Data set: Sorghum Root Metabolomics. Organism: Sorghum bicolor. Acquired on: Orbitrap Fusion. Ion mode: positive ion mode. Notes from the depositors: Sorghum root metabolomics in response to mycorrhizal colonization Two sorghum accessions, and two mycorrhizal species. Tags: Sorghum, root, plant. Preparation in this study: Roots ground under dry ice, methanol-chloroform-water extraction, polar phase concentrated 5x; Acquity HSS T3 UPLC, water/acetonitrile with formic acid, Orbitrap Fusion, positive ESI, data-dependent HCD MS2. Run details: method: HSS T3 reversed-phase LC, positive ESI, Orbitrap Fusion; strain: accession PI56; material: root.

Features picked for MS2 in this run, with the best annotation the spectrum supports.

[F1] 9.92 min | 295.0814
{249.0757, 100} = C13H13O5+
{205.0493, 67} = C11H9O4+
{295.0816, 21} = precursor
{153.0181, 14} = C7H5O4+
{222.1488, 9}
{231.0660, 7}
{192.0429, 6}
{123.1166, 5}
{165.0590, 3}
Assignment: Ion C14H15O7+, likely [M+H]+ of C14H14O7; structure open. Class: Benzopyrans.
Structure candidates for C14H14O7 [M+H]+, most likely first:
- O=C(O)C(O)CCCc1cc(=O)c2c(O)cc(O)cc2o1 (in silico), p=15%
- not listed, p=85%

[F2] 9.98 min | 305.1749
{229.1221, 100} = C15H17O2+
{187.1117, 52} = C13H15O+
{227.1430, 43} = C16H19O+
{211.1116, 43} = C15H15O+
{151.0750, 36} = C9H11O2+
{201.1274, 36} = C14H17O+
{95.0852, 28} = C7H11+
{123.0801, 24} = C8H11O+
{245.1543, 23}
{203.1066, 21} = C13H15O2+
{214.0989, 20} = C14H14O2+•
{157.1007, 20} = C12H13+
{183.1166, 20} = C14H15+
{159.1167, 19} = C12H15+
Assignment: Composition C18H25O4+; not identified further.

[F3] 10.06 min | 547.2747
{141.0544, 100} = C7H9O3+
{117.0541, 46} = C5H9O3+
{191.1430, 26} = C13H19O+
{149.0959, 23} = C10H13O+
{209.1536, 20} = C13H21O2+
{127.0384, 14} = C6H7O3+
{109.0280, 13} = C6H5O2+
{159.0648, 10} = C7H11O4+
{173.1326, 10} = C13H17+
{163.1479, 9} = C12H19+
{113.0596, 8} = C6H9O2+
{107.0849, 7} = C8H11+
{121.1009, 7} = C9H13+
{123.0796, 6} = C8H11O+
Assignment: Composition C26H43O12+; not identified further.

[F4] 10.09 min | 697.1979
{303.0862, 100} = C16H15O6+
{153.0178, 47} = C7H5O4+
{171.0284, 37} = C7H7O5+
{177.0546, 18} = C10H9O3+
{195.0285, 18} = C9H7O5+
{179.0338, 14} = C9H7O4+
{127.0384, 13} = C6H7O3+
{85.0280, 12} = C4H5O2+
{261.0395, 9} = C13H9O6+
{263.0545, 9}
{303.1245, 7}
{151.0753, 6} = C9H11O2+
{219.0289, 6} = C11H7O5+
{285.0756, 5} = C16H13O5+
Assignment: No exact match. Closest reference: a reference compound, COc1cc(C2CC(=O)c3c(O)cc(OC4OC(COC(=O)CC(C)(O)CC(=O)O)C(O)C(O)C4OC4OC(C)C(O)C(O)C4O)cc3O2)ccc1O ([M+H]+ 755.2393), shifted by -58.0419 (-C3H6O). So [M+H]+ of C31H36O18. The link is tentative.

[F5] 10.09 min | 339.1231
{137.0593, 100} = C8H9O2+
{251.1064, 43} = C17H15O2+
{175.0749, 39} = C11H11O2+
{219.0803, 27} = C16H11O+
{187.0751, 14} = C12H11O2+
{231.0807, 13}
{247.0757, 13}
{199.0752, 12} = C13H11O2+
{248.0833, 11} = C17H12O2+•
{291.1020, 10}
{279.1007, 9} = C18H15O3+
{277.0865, 9}
{203.0850, 9} = C16H11+
{191.0847, 9} = C15H11+
Assignment: Composition C20H19O5+; not identified further.

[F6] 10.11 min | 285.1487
{227.1067, 100} = C15H15O2+
{243.1380, 65} = C16H19O2+
{201.1274, 32} = C14H17O+
{185.0960, 22} = C13H13O+
{215.1431, 17} = C15H19O+
{199.1117, 15} = C14H15O+
{197.1325, 14} = C15H17+
{225.1275, 12} = C16H17O+
{157.1011, 11} = C12H13+
{149.0595, 10} = C9H9O2+
{159.0803, 10} = C11H11O+
{173.1324, 10} = C13H17+
{212.0831, 8}
{228.1143, 8}
Assignment: Composition C18H21O3+; not identified further.

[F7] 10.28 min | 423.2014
{135.1164, 100} = C10H15+
{109.1007, 77} = C8H13+
{193.1584, 74} = C13H21O+
{97.0280, 56} = C5H5O2+
{175.1479, 42} = C13H19+
{109.0281, 41} = C6H5O2+
{127.0387, 37} = C6H7O3+
{137.0959, 31} = C9H13O+
{119.0852, 27} = C9H11+
{133.1010, 21} = C10H13+
{123.0800, 19} = C8H11O+
{213.0390, 16} = C9H9O6+
{95.0851, 16} = C7H11+
{151.1476, 12} = C11H19+
Assignment: Composition C22H31O8+; not identified further.

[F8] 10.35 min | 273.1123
{245.1171, 100} = C15H17O3+
{217.0857, 71} = C13H13O3+
{153.0179, 63} = C7H5O4+
{203.1064, 46} = C13H15O2+
{147.0438, 32} = C9H7O2+
{175.0745, 14} = C11H11O2+
{203.0702, 13} = C12H11O3+
{83.0488, 13} = C5H7O+
{215.1430, 8}
{171.0282, 7}
{145.0998, 6} = C11H13+
{147.0805, 6} = C10H11O+
{171.1155, 5} = C13H15+
{192.8430, 5}
Assignment: Composition C16H17O4+; not identified further.

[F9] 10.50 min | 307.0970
{307.0964, 100} = precursor
{292.0728, 16} = C18H12O4+•
{234.1480, 4}
{264.0782, 2} = C17H12O3+•
{251.7715, 2}
Assignment: Composition C19H15O4+; not identified further.

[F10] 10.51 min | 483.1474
{335.1462, 100} = C16H24NaO6+
{275.1253, 100} = C14H20NaO4+
{379.1361, 58} = C17H24NaO8+
{293.1357, 36} = C14H22NaO5+
{231.1354, 27} = C13H20NaO2+
{397.1471, 23} = C19H25O9+
{127.0000, 22} = C3H4NaO4+
{291.1565, 21} = C15H24NaO4+
{353.1565, 12} = C16H26NaO7+
{483.1475, 11} = precursor
{249.1461, 8} = C13H22NaO3+
{439.1577, 7}
{421.1663, 4}
{395.1640, 3}
Assignment: Ion C20H28NaO12+, likely [M+Na]+ of C20H28O12; structure open.

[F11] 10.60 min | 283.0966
{283.0960, 100} = precursor
{268.0726, 49} = C16H12O4+•
{240.0777, 33} = C15H12O3+•
{121.0281, 4} = C7H5O2+
{268.9780, 3}
Assignment: Ion C17H15O4+, likely [M+H]+ of C17H14O4; structure open. Class: Flavonoids.

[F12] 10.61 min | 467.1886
{305.1360, 100} = C15H22NaO5+
{261.1463, 11} = C14H22NaO3+
{305.1746, 7} = C18H25O4+
{201.1633, 4} = C15H21+
{95.0924, 3}
{160.8390, 3}
{196.1231, 3}
{237.2272, 3}
Assignment: Ion C21H32NaO10+, likely [M+Na]+ of C21H32O10; structure open.
Structure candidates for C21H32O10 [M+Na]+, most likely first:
- dihydrophaseic acid 4-O-glucoside, CC(C=CC1(O)C2(C)COC1(C)CC(OC1OC(CO)C(O)C(O)C1O)C2)=CC(=O)O, p=10%
- not listed, p=90%

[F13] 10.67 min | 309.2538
{236.1644, 100} = C14H22NO2+
{123.1164, 60} = C9H15+
{309.2538, 14} = precursor
{170.1174, 12} = C9H16NO2+
{208.1701, 4}
{81.0694, 4}
{236.1369, 4}
Assignment: Ion C18H33N2O2+, likely [M+H]+ of C18H32N2O2; structure open.

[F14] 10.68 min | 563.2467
{519.2556, 100} = C26H40NaO9+
{477.2449, 56} = C24H38NaO8+
{563.2455, 27} = precursor
{315.1924, 18} = C18H28NaO3+
{501.2428, 7}
{459.2334, 6} = C24H36NaO7+
{519.1666, 3}
Assignment: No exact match. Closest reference: a known compound, C=C1CCC2C(C)(COC3OC(COC(=O)CC(=O)O)C(O)C(O)C3O)CCCC2(C)C1CCC1=CCOC1=O ([M+Na]+ 589.2619), shifted by -26.0157 (-C2H2). So [M+Na]+ of C27H40O11. Suggests C2H2 fewer. Treat the relationship as a lead only.

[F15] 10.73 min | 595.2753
{207.0652, 100} = C11H11O4+
{175.0388, 29} = C10H7O3+
{287.0920, 17}
{263.0542, 5} = C13H11O6+
{351.1091, 4}
{195.0292, 4}
{119.0483, 4}
{147.0439, 4}
{245.0447, 3}
Assignment: Composition C30H43O12+; not identified further.

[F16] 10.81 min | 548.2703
{219.1376, 100} = C14H19O2+
{237.1479, 46} = C14H21O3+
{147.1163, 26} = C11H15+
{149.1320, 24} = C11H17+
{201.1282, 10}
{173.1325, 9} = C13H17+
{191.1434, 8} = C13H19O+
{512.3967, 5}
{213.1519, 5}
{421.9942, 5}
{149.0590, 5} = C9H9O2+
{146.8511, 4}
Assignment: Ion C25H42NO12+, likely [M+NH4]+ of C25H38O12; structure open.

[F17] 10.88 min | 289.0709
{121.0280, 100} = C7H5O2+
{153.0179, 66} = C7H5O4+
{163.0388, 11} = C9H7O3+
{130.0861, 8}
{247.9300, 3}
{101.9774, 3}
{98.0593, 3}
{107.0954, 3}
{232.7718, 3}
Assignment: Ion C15H13O6+, likely [M+H]+ of C15H12O6; structure open.
Structure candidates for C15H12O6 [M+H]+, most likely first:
- 2,4,4',6-tetrahydroxydibenzoylmethane, O=C(CC(=O)c1c(O)cc(O)cc1O)c1ccc(O)cc1, p=14%
- O=C1C=C(O)C2=C(O)CC(O)(c3ccc(O)cc3)OC2=C1, p=14%
- not listed, p=72%

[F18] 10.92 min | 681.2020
{287.0911, 100} = C16H15O5+
{153.0177, 47} = C7H5O4+
{171.0282, 34} = C7H7O5+
{85.0279, 11} = C4H5O2+
{263.0537, 7} = C13H11O6+
{161.0588, 7} = C10H9O2+
{195.0284, 7} = C9H7O5+
{261.0381, 6} = C13H9O6+
{127.0382, 6} = C6H7O3+
{105.0177, 5} = C3H5O4+
{219.0299, 5}
{135.0799, 5} = C9H11O+
{109.0284, 4} = C6H5O2+
{129.0541, 4}
Assignment: Composition C31H37O17+; not identified further. Class: Flavonoids.

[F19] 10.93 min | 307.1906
{229.1585, 100} = C16H21O+
{121.1007, 74} = C9H13+
{159.1165, 65} = C12H15+
{203.1428, 57} = C14H19O+
{93.0695, 47} = C7H9+
{187.1115, 46} = C13H15O+
{213.1270, 44} = C15H17O+
{185.1323, 36} = C14H17+
{145.1010, 32} = C11H13+
{135.0801, 32} = C9H11O+
{119.0850, 30} = C9H11+
{231.1373, 26} = C15H19O2+
{173.0961, 25} = C12H13O+
{198.1037, 25}
Assignment: Composition C18H27O4+; not identified further.

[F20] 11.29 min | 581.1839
{521.1638, 100} = C25H29O12+
{581.1852, 32} = precursor
{357.1147, 11} = C14H22NaO9+
{193.0860, 11} = C11H13O3+
Assignment: Ion C25H34NaO14+, likely [M+Na]+ of C25H34O14; structure open.

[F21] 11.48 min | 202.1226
{132.0804, 100} = C9H10N+
{202.1229, 39} = precursor
{174.1278, 11} = C12H16N+
{118.0649, 9} = C8H8N+
{158.0967, 7} = C11H12N+
{119.0601, 7}
{159.1037, 6}
{109.0645, 6} = C7H9O+
{91.0540, 6} = C7H7+
{186.7787, 6}
Assignment: Composition C13H16NO+; not identified further.

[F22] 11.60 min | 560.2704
{219.1379, 100} = C14H19O2+
{147.1164, 24} = C11H15+
{127.0384, 22} = C6H7O3+
{237.1482, 19} = C14H21O3+
{149.1321, 19} = C11H17+
{201.1273, 16} = C14H17O+
{145.0491, 14} = C6H9O4+
{103.0385, 12} = C4H7O3+
{85.0280, 7} = C4H5O2+
{175.1478, 7} = C13H19+
{173.1324, 6} = C13H17+
{191.1429, 5} = C13H19O+
{163.0599, 5} = C6H11O5+
{375.8086, 4}
Assignment: Ion C26H42NO12+, likely [M+NH4]+ of C26H38O12; structure open.

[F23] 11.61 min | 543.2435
{219.1378, 100} = C14H19O2+
{147.1165, 42} = C11H15+
{127.0386, 25} = C6H7O3+
{201.1268, 22} = C14H17O+
{149.1321, 21} = C11H17+
{103.0386, 18} = C4H7O3+
{173.1323, 14} = C13H17+
{275.2000, 13} = C18H27O2+
{175.1481, 11} = C13H19+
{133.1010, 10} = C10H13+
{237.1487, 10} = C14H21O3+
{145.0489, 10} = C6H9O4+
{85.0280, 9} = C4H5O2+
{121.0283, 8} = C7H5O2+
Assignment: Composition C26H39O12+; not identified further.

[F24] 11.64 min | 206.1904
{206.1903, 100} = precursor
{149.1196, 15} = C10H15N+•
{163.1353, 10} = C11H17N+•
{106.0649, 9} = C7H8N+
{164.1427, 2} = C11H18N+
{162.1273, 1} = C11H16N+
Assignment: Ion C14H24N+, likely [M+H]+ of C14H23N; structure open.

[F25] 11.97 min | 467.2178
{149.0230, 100} = C8H5O3+
{137.1321, 38} = C10H17+
{284.1642, 33} = C18H22NO2+
{166.0494, 33} = C8H8NO3+
{148.0390, 20} = C8H6NO2+
{81.0695, 15} = C6H9+
{178.0494, 10} = C9H8NO3+
{314.0663, 10}
{154.1585, 10} = C10H20N+
{95.0853, 9} = C7H11+
{255.1381, 6} = C17H19O2+
{272.7133, 6}
{349.8393, 6}
Assignment: Ion C26H31N2O6+, likely [M+H]+ of C26H30N2O6; structure open.

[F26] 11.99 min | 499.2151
{455.2250, 100} = C21H36NaO9+
{499.2143, 40} = precursor
{413.2135, 21} = C19H34NaO8+
{251.1608, 5} = C13H24NaO3+
Assignment: Ion C22H36NaO11+, likely [M+Na]+ of C22H36O11; structure open.

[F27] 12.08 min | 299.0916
{121.0279, 100} = C7H5O2+
{179.0700, 55} = C10H11O3+
{121.0644, 4}
{149.0591, 4}
Assignment: Composition C17H15O5+; not identified further.

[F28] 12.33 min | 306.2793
{306.2791, 100} = precursor
{98.0595, 12} = C5H8NO+
{81.0695, 4} = C6H9+
{219.1749, 3}
{208.1682, 2} = C13H22NO+
{95.0850, 2} = C7H11+
{202.9077, 2}
Assignment: Ion C20H36NO+, likely [M+H]+ of C20H35NO; structure open.

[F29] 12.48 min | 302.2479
{204.1749, 100} = C14H22N+
{302.2480, 33} = precursor
{232.2060, 12} = C16H26N+
{230.1903, 4} = C16H24N+
Assignment: Composition C20H32NO+; not identified further.

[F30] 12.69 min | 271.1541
{169.0855, 100} = C9H13O3+
{197.0807, 66} = C10H13O4+
{153.0542, 30} = C8H9O3+
{125.0957, 27} = C8H13O+
{179.0703, 19}
{153.0909, 18} = C9H13O2+
{107.0853, 13} = C8H11+
{151.0752, 13} = C9H11O2+
{133.0644, 12} = C9H9O+
{167.1063, 9} = C10H15O2+
{123.0802, 9} = C8H11O+
{131.0493, 7} = C9H7O+
{161.1326, 7} = C12H17+
{109.1005, 7} = C8H13+
Assignment: Ion C14H23O5+, likely [M+H]+ of C14H22O5; structure open.

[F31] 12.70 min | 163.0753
{105.0330, 100} = C7H5O+
{95.0486, 32} = C6H7O+
{117.0695, 15} = C9H9+
{116.9657, 11}
{115.0540, 11} = C9H7+
{107.0487, 7} = C7H7O+
Assignment: Composition C10H11O2+; not identified further.

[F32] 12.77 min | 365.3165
{292.2269, 100} = C18H30NO2+
{123.1164, 51} = C9H15+
{365.3167, 21} = precursor
{226.1796, 19} = C13H24NO2+
{81.0694, 7} = C6H9+
{207.9478, 6}
{132.8916, 5}
Assignment: Ion C22H41N2O2+, likely [M+H]+ of C22H40N2O2; structure open.
Structure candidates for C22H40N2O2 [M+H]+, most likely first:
- CCC(C)(CC)C1C(=O)N(C2CC(C)(C)NC(C)(C)C2)C(=O)C1C(C)C, p=6%
- CCCCCCCCCC1CC(=O)N(C2CC(C)(C)NC(C)(C)C2)C1=O (in silico), p=4%
- not listed, p=90%

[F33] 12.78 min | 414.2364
{414.2358, 100} = precursor
{384.2256, 17} = C20H31N3NaO3+
{314.1839, 6}
{156.0004, 3}
Assignment: Ion C21H33N3NaO4+, likely [M+Na]+ of C21H33N3O4; structure open. Another ion of the same compound would help confirm this.
